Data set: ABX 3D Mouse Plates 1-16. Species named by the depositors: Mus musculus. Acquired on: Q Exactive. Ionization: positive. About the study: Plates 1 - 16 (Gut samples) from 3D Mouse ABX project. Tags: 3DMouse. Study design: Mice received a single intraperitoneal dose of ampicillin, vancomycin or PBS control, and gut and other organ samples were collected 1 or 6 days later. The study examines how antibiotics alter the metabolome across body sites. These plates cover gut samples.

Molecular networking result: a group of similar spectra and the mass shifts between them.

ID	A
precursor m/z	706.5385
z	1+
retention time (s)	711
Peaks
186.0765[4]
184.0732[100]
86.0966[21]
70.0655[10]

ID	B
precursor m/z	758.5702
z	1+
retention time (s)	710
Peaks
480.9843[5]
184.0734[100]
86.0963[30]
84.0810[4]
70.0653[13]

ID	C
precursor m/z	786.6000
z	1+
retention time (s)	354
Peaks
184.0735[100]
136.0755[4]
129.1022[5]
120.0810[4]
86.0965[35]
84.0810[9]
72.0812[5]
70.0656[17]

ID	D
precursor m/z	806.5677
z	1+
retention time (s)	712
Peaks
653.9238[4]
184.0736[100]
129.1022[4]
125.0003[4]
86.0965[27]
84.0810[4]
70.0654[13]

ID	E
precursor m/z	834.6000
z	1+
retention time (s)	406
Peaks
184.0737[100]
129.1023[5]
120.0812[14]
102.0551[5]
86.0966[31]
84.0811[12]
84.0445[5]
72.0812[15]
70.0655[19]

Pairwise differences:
D vs B: delta m/z 47.9976, +C4
C vs B: delta m/z 28.0298, +C2H4
E vs B: delta m/z 76.0298, +C6H4
B vs A: delta m/z 52.0317, +C4H4

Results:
D: PC 38:6, C46H80NO8P, [M+H]+; phosphatidylcholine by its class-specific fragments.
B: phosphatidylcholine; PC 34:2; C42H80NO8P; [M+H]+. Only the total of carbons and double bonds is known.
C: Lipid: PC 36:2 (C44H84NO8P, [M+H]+).
E: [M+H]+ of PC 40:6, C48H84NO8P (rule-based lipid annotation). Sum composition; the individual chains are not resolved.
A: PC 30:0, C38H76NO8P, [M+H]+; phosphatidylcholine by its class-specific fragments. Sum composition; the individual chains are not resolved.
